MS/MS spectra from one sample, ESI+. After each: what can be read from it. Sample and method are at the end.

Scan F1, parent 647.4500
647.4490 999 "precursor"
391.2089 164 "C20H32NaO6+"
335.1818 105
334.1697 44
125.0959 73
107.0854 54 "C8H11+"
97.1012 49 "C7H13+"
95.0853 55 "C7H11+"
93.0697 51 "C7H9+"
81.0700 58 "C6H9+"
Call: Likely formula C36H64O8 ([M+Na]+, ion C36H64NaO8+). Estimated probability 0.93. RT 411 s.

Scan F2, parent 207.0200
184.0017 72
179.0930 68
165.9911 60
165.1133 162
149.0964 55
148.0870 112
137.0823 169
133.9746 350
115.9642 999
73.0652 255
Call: Not annotated. RT 414 s.

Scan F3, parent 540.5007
504.4771 83 "C33H62NO2+ loss of 2 H2O"
268.2634 82 "C17H34NO+"
264.2683 145 "C18H34N+"
252.2689 36
251.2560 49
250.2531 999 "C17H32N+"
238.2531 241 "C16H32N+"
95.0858 49 "C7H11+"
81.0701 59 "C6H9+"
56.0501 37
Call: The ion is C33H66NO4+. Estimated probability 1.00. RT 416 s.

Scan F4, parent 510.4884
283.1743 101
282.2789 121 "C18H36NO+"
264.2685 999 "C18H34N+"
252.2684 102 "C17H34N+"
250.2531 119 "C17H32N+"
236.2376 487 "C16H30N+"
133.0862 123
89.0599 231
73.0288 162 "C3H5O2+"
57.0705 116 "C4H9+"
Call: [M+H]+ of Cer 32:1;O2, C32H63NO3 (rule-based lipid annotation). Only the total of carbons and double bonds is known. RT 419 s.

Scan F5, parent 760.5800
184.0736 999 "C5H15NO4P+"
125.0000 42 "C2H6O4P+"
117.0912 34
87.0443 36
86.0967 106 "C5H12N+"
60.0813 22
59.0497 121 "C3H7O+"
57.0341 28
Call: The ion is C42H83NO8P+. Likely class: Glycerophospholipids. Estimated probability 0.96. RT 423 s.

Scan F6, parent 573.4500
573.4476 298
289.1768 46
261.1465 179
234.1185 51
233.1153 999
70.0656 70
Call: No confident match or formula. RT 427 s.

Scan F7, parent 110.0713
110.0714 999 "precursor"
97.0097 32
93.0449 31 "C5H5N2+ loss of NH3"
88.0044 45
87.0042 50
83.0607 53 "C4H7N2+ loss of HCN"
82.0654 16
70.0655 66 "C4H8N+ loss of CN2"
69.0451 308 "C3H5N2+ loss of C2H3N"
68.0499 101 "C4H6N+ loss of CH2N2"
Call: The ion is C5H8N3+. Estimated probability 1.00. RT 453 s.

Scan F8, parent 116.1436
116.1435 999 "precursor"
76.0395 30
75.0556 32
75.0107 35
74.0968 398 "C4H12N+ loss of C3H6"
73.0764 42
72.0812 96 "C4H10N+ loss of C3H8"
70.0655 72
60.0449 116
56.0500 29
Call: Likely formula C7H17N ([M+H]+, ion C7H18N+). Likely class: Organonitrogen compounds. Estimated probability 0.92. RT 454 s.

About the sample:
Sample origin: Homo sapiens
Mass spectrometer: Q Exactive
Method: C18 positive ESI, Q Exactive
Extract: ethanol-water (9:1)
Clinical group: healthy
Material: anal region
Study: Amerindians UrbanizationGradient
Keywords: feces, urine, skin, urban
